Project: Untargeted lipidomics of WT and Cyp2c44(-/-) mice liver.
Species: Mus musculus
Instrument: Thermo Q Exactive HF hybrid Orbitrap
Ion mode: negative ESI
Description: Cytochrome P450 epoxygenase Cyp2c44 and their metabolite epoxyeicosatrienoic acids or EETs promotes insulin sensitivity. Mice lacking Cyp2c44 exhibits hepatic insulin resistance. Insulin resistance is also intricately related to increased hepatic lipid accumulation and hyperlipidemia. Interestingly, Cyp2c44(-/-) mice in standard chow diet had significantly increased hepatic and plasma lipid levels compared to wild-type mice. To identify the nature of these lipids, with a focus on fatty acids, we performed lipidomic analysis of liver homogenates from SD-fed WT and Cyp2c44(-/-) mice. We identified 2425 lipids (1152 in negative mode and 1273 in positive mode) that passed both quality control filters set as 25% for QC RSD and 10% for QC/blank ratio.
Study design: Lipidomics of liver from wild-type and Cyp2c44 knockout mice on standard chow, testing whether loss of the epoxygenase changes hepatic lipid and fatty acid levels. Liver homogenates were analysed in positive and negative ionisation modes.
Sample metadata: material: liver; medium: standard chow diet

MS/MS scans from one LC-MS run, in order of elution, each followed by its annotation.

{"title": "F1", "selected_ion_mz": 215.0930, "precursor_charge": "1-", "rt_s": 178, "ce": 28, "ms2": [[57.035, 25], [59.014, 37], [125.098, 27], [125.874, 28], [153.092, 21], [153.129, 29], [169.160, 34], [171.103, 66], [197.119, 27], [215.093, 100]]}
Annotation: Composition C10H15O5-; not identified further.
Peak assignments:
  215.093 = C10H15O5- (precursor)
  171.103 = C9H15O3-
  153.092 = C9H13O2-
  125.098 = C8H13O-
  59.014 = C2H3O2-
  57.035 = C3H5O-

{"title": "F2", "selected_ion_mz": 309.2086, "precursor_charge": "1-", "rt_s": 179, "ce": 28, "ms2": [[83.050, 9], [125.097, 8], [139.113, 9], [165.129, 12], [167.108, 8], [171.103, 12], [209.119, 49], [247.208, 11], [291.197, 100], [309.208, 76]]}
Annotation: Likely formula C18H30O4 ([M-H]-, ion C18H29O4-).
Peak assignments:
  309.208 = C18H29O4- (precursor)
  291.197 = C18H27O3-
  247.208 = C17H27O-
  209.119 = C12H17O3-
  171.103 = C9H15O3-
  167.108 = C10H15O2-
  165.129 = C11H17O-
  139.113 = C9H15O-
  125.097 = C8H13O-
  83.050 = C5H7O-

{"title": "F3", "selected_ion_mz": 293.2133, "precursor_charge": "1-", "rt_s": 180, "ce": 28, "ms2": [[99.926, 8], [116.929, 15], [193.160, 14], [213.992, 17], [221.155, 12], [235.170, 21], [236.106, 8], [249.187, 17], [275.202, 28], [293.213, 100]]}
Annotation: Composition C18H29O3-; not identified further.
Peak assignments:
  293.213 = C18H29O3- (precursor)
  275.202 = C18H27O2-
  249.187 = C16H25O2-
  235.170 = C15H23O2-
  221.155 = C14H21O2-
  193.160 = C13H21O-

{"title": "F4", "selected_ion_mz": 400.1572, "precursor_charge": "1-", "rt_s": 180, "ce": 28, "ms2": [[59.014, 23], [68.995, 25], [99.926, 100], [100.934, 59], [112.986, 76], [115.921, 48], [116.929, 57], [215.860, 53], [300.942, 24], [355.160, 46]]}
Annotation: No annotation.

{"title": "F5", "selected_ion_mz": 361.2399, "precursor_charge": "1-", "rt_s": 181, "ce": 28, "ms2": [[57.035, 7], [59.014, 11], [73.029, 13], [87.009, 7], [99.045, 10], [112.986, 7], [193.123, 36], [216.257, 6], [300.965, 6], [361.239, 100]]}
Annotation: Composition C22H33O4-; not identified further.
Peak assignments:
  361.239 = C22H33O4- (precursor)
  193.123 = C12H17O2-
  99.045 = C5H7O2-
  87.009 = C3H3O3-
  73.029 = C3H5O2-
  59.014 = C2H3O2-
  57.035 = C3H5O-

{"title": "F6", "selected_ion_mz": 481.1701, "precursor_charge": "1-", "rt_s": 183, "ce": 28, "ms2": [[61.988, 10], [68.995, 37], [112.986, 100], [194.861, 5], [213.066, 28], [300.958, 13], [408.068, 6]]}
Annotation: Unassigned.

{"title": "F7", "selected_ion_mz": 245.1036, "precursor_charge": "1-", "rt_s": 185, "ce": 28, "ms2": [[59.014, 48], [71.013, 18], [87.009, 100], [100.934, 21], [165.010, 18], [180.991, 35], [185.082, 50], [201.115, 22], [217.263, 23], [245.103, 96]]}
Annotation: Composition C11H17O6-; not identified further.
Peak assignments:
  245.103 = C11H17O6- (precursor)
  185.082 = C9H13O4-
  87.009 = C3H3O3-
  59.014 = C2H3O2-

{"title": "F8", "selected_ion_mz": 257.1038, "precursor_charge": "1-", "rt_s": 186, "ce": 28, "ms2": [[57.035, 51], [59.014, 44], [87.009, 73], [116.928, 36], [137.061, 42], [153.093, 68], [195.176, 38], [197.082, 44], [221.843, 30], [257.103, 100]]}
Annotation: Composition C12H17O6-; not identified further.
Peak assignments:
  257.103 = C12H17O6- (precursor)
  197.082 = C10H13O4-
  153.093 = C9H13O2-
  137.061 = C8H9O2-
  87.009 = C3H3O3-
  59.014 = C2H3O2-
  57.035 = C3H5O-

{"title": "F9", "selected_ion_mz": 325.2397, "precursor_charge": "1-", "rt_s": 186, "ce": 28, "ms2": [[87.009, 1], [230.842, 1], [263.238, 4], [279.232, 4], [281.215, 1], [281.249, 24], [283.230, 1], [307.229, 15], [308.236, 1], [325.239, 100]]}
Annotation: Composition C19H33O4-; not identified further.
Peak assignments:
  325.239 = C19H33O4- (precursor)
  307.229 = C19H31O3-
  281.249 = C18H33O2-
  263.238 = C18H31O-

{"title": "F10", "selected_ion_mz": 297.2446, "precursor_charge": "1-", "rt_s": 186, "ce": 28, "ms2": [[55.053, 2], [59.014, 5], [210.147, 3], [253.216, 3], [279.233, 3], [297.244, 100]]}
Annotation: Composition C18H33O3-; not identified further.
Peak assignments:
  297.244 = C18H33O3- (precursor)
  279.233 = C18H31O2-
  59.014 = C2H3O2-

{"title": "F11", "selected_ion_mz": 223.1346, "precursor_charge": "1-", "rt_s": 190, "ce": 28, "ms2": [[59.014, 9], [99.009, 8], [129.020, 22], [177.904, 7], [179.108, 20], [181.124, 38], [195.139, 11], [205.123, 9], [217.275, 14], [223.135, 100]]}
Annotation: Composition C13H19O3-; not identified further.
Peak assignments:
  223.135 = C13H19O3- (precursor)
  205.123 = C13H17O2-
  195.139 = C12H19O2-
  181.124 = C11H17O2-
  179.108 = C11H15O2-
  99.009 = C4H3O3-
  59.014 = C2H3O2-

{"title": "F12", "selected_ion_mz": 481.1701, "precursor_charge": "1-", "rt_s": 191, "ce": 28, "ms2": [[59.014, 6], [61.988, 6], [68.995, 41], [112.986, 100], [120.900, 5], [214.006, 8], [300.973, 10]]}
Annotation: No annotation.

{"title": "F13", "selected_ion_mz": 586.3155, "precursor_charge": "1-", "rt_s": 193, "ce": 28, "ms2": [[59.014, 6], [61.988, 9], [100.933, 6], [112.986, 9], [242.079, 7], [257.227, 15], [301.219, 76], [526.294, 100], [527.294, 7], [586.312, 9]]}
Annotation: Lipid: LPC 20:5 (C28H48NO7P, [M+HCOO]-). Double-bond position and branching are not determined.
Peak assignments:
  586.312 = C29H49NO9P- (precursor)
  526.294 = C27H45NO7P-
  301.219 = C20H29O2-
  257.227 = C19H29-
  242.079 = C7H17NO6P-
  59.014 = C2H3O2-

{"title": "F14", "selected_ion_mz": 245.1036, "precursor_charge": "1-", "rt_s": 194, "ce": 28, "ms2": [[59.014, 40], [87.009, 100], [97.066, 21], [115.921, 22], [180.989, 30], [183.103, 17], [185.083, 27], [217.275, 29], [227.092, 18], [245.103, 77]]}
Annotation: Composition C11H17O6-; not identified further.
Peak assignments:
  245.103 = C11H17O6- (precursor)
  185.083 = C9H13O4-
  183.103 = C10H15O3-
  97.066 = C6H9O-
  87.009 = C3H3O3-
  59.014 = C2H3O2-

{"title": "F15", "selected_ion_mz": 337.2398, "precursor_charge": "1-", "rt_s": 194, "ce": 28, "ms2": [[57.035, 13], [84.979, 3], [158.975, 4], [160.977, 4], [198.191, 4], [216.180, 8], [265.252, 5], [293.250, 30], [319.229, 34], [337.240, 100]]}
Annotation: Likely formula C20H34O4 ([M-H]-, ion C20H33O4-).
Peak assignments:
  337.240 = C20H33O4- (precursor)
  319.229 = C20H31O3-
  293.250 = C19H33O2-
  57.035 = C3H5O-

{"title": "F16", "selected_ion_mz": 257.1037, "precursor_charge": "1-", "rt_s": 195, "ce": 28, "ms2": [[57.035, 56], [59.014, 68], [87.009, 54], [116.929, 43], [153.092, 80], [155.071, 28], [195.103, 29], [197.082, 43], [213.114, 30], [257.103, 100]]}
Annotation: Composition C12H17O6-; not identified further.
Peak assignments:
  257.103 = C12H17O6- (precursor)
  213.114 = C11H17O4-
  197.082 = C10H13O4-
  195.103 = C11H15O3-
  155.071 = C8H11O3-
  153.092 = C9H13O2-
  87.009 = C3H3O3-
  59.014 = C2H3O2-
  57.035 = C3H5O-

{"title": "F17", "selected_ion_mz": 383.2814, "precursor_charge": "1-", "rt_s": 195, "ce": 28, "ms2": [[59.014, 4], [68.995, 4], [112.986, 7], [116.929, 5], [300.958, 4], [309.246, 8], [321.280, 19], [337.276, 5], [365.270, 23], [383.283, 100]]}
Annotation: Composition C22H39O5-; not identified further.
Peak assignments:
  383.283 = C22H39O5- (precursor)
  365.270 = C22H37O4-
  337.276 = C21H37O3-
  321.280 = C21H37O2-
  59.014 = C2H3O2-

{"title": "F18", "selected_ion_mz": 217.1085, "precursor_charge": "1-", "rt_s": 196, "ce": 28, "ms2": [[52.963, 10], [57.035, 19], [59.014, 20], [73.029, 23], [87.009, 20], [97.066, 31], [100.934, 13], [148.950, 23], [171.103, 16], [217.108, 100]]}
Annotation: Composition C10H17O5-; not identified further.
Peak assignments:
  217.108 = C10H17O5- (precursor)
  171.103 = C9H15O3-
  97.066 = C6H9O-
  87.009 = C3H3O3-
  73.029 = C3H5O2-
  59.014 = C2H3O2-
  57.035 = C3H5O-

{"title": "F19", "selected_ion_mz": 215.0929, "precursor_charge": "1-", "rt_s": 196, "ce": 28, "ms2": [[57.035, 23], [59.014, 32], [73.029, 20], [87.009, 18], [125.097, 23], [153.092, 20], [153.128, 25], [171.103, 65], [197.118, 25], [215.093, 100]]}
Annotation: Composition C10H15O5-; not identified further.
Peak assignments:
  215.093 = C10H15O5- (precursor)
  171.103 = C9H15O3-
  153.092 = C9H13O2-
  125.097 = C8H13O-
  87.009 = C3H3O3-
  73.029 = C3H5O2-
  59.014 = C2H3O2-
  57.035 = C3H5O-

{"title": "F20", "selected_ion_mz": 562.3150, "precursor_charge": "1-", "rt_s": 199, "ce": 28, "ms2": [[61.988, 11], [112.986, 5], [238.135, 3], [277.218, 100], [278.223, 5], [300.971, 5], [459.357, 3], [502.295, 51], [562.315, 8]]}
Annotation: Level 3: LPC 18:3 | C26H48NO7P | [M+HCOO]-.
Peak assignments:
  562.315 = C27H49NO9P- (precursor)
  502.295 = C25H45NO7P-
  277.218 = C18H29O2-

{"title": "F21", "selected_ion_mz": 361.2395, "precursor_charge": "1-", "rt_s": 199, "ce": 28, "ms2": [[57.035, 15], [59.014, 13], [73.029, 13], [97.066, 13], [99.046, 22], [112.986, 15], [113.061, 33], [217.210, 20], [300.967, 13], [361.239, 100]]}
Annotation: Composition C22H33O4-; not identified further.
Peak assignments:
  361.239 = C22H33O4- (precursor)
  113.061 = C6H9O2-
  99.046 = C5H7O2-
  97.066 = C6H9O-
  73.029 = C3H5O2-
  59.014 = C2H3O2-
  57.035 = C3H5O-

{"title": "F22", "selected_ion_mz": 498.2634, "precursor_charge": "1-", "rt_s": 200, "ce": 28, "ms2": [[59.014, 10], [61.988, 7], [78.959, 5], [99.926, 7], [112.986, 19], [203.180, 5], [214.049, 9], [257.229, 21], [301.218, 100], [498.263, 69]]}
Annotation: Level 3: LPE 20:5 | C25H42NO7P | [M-H]-.
Peak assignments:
  498.263 = C25H41NO7P- (precursor)
  301.218 = C20H29O2-
  257.229 = C19H29-
  214.049 = C5H13NO6P-
  203.180 = C15H23-
  78.959 = O3P-
  59.014 = C2H3O2-

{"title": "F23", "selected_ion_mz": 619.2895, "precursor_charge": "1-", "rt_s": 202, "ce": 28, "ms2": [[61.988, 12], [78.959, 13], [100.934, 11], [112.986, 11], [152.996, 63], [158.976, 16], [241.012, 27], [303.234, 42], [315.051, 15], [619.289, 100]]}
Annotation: Lipid: LPI 20:4 (C29H49O12P, [M-H]-).
Peak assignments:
  619.289 = C29H48O12P- (precursor)
  315.051 = C16H11O7-
  303.234 = C20H31O2-
  241.012 = C6H10O8P-
  152.996 = C3H6O5P-
  78.959 = O3P-

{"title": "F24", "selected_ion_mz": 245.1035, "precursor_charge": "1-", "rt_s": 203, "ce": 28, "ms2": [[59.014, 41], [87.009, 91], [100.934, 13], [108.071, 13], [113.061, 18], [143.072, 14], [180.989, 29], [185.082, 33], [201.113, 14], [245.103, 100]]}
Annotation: Composition C11H17O6-; not identified further.
Peak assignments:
  245.103 = C11H17O6- (precursor)
  201.113 = C10H17O4-
  185.082 = C9H13O4-
  143.072 = C7H11O3-
  113.061 = C6H9O2-
  87.009 = C3H3O3-
  59.014 = C2H3O2-

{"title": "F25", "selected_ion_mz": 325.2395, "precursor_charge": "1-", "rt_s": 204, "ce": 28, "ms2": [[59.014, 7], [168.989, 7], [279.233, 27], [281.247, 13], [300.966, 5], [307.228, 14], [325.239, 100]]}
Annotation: Composition C19H33O4-; not identified further.
Peak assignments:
  325.239 = C19H33O4- (precursor)
  307.228 = C19H31O3-
  279.233 = C18H31O2-
  59.014 = C2H3O2-

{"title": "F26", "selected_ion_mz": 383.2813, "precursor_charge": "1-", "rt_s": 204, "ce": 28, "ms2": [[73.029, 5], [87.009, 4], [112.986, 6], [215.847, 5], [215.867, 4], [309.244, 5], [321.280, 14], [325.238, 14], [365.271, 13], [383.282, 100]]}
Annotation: Composition C22H39O5-; not identified further.
Peak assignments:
  383.282 = C22H39O5- (precursor)
  365.271 = C22H37O4-
  325.238 = C19H33O4-
  321.280 = C21H37O2-
  309.244 = C19H33O3-
  87.009 = C3H3O3-
  73.029 = C3H5O2-

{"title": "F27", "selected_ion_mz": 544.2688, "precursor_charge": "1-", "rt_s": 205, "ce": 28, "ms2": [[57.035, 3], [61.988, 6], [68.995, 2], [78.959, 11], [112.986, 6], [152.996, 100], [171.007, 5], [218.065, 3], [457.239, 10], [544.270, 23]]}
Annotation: Composition C26H43NO9P-; not identified further.
Peak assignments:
  544.270 = C26H43NO9P- (precursor)
  171.007 = C3H8O6P-
  152.996 = C3H6O5P-
  78.959 = O3P-

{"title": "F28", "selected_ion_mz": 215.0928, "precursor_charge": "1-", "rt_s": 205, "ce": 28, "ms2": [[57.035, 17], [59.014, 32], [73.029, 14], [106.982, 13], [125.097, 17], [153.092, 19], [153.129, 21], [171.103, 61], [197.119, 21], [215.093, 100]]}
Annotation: Composition C10H15O5-; not identified further.
Peak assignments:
  215.093 = C10H15O5- (precursor)
  171.103 = C9H15O3-
  153.092 = C9H13O2-
  125.097 = C8H13O-
  73.029 = C3H5O2-
  59.014 = C2H3O2-
  57.035 = C3H5O-

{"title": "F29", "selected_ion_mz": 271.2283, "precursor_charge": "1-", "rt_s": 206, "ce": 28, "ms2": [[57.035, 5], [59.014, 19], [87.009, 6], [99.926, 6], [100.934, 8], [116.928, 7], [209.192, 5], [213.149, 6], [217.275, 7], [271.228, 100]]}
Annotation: Composition C16H31O3-; not identified further.
Peak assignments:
  271.228 = C16H31O3- (precursor)
  213.149 = C12H21O3-
  209.192 = C14H25O-
  87.009 = C3H3O3-
  59.014 = C2H3O2-
  57.035 = C3H5O-

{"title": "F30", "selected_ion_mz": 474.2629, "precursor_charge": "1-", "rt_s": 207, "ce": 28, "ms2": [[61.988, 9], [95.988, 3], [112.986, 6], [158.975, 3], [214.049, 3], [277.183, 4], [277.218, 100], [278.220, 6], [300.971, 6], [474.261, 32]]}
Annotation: Fragments are those of a lysophosphatidylethanolamine. Mass fits LPE 18:3, C23H42NO7P, as [M-H]-.
Peak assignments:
  474.261 = C23H41NO7P- (precursor)
  277.218 = C18H29O2-

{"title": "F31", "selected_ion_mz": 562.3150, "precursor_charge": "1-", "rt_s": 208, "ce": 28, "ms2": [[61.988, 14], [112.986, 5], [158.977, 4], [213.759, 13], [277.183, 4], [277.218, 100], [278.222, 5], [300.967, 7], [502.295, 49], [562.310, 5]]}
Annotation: Level 3: LPC 18:3 | C26H48NO7P | [M+HCOO]-.
Peak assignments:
  562.310 = C27H49NO9P- (precursor)
  502.295 = C25H45NO7P-
  277.218 = C18H29O2-

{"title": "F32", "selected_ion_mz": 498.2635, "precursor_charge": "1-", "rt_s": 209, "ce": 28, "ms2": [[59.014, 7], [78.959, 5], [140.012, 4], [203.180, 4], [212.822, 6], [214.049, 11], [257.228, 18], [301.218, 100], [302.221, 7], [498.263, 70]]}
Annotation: [M-H]- of LPE 20:5, C25H42NO7P (rule-based lipid annotation).
Peak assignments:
  498.263 = C25H41NO7P- (precursor)
  301.218 = C20H29O2-
  257.228 = C19H29-
  214.049 = C5H13NO6P-
  203.180 = C15H23-
  140.012 = C2H7NO4P-
  78.959 = O3P-
  59.014 = C2H3O2-

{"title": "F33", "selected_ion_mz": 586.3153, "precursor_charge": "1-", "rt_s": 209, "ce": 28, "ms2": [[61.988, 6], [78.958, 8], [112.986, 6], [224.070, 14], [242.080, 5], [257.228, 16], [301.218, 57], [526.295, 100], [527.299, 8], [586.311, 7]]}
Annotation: [M+HCOO]- of LPC 20:5, C28H48NO7P (rule-based lipid annotation).
Peak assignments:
  586.311 = C29H49NO9P- (precursor)
  526.295 = C27H45NO7P-
  301.218 = C20H29O2-
  257.228 = C19H29-
  242.080 = C7H17NO6P-
  224.070 = C7H15NO5P-
  78.958 = O3P-

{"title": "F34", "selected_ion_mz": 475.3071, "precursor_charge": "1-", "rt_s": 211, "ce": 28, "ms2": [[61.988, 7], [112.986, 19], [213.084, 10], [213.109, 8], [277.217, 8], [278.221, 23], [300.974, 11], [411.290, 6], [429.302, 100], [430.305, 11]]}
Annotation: Composition C28H43O6-; not identified further.
Peak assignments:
  429.302 = C27H41O4-
  411.290 = C27H39O3-

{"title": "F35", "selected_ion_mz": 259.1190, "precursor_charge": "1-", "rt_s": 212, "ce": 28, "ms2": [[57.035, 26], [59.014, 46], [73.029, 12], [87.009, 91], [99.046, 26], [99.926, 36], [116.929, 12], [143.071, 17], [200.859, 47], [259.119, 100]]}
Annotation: Composition C12H19O6-; not identified further.
Peak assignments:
  259.119 = C12H19O6- (precursor)
  143.071 = C7H11O3-
  99.046 = C5H7O2-
  87.009 = C3H3O3-
  73.029 = C3H5O2-
  59.014 = C2H3O2-
  57.035 = C3H5O-

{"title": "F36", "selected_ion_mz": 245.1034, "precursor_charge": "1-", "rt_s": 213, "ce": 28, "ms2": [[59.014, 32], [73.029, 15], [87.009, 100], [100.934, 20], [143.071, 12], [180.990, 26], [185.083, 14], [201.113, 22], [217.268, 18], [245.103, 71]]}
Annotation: Composition C11H17O6-; not identified further.
Peak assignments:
  245.103 = C11H17O6- (precursor)
  201.113 = C10H17O4-
  143.071 = C7H11O3-
  87.009 = C3H3O3-
  73.029 = C3H5O2-
  59.014 = C2H3O2-

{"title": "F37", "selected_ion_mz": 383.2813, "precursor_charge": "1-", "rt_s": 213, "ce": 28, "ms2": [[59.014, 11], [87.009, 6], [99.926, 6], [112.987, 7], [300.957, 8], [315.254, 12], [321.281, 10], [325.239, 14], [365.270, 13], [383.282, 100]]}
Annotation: Composition C22H39O5-; not identified further.
Peak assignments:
  383.282 = C22H39O5- (precursor)
  365.270 = C22H37O4-
  325.239 = C19H33O4-
  321.281 = C21H37O2-
  315.254 = C18H35O4-
  87.009 = C3H3O3-
  59.014 = C2H3O2-

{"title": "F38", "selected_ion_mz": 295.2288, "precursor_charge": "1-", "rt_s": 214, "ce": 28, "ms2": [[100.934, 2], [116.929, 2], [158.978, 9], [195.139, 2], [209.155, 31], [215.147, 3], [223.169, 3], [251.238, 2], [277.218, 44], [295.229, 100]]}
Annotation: Composition C18H31O3-; not identified further.
Peak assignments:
  295.229 = C18H31O3- (precursor)
  277.218 = C18H29O2-
  251.238 = C17H31O-
  209.155 = C13H21O2-
  195.139 = C12H19O2-
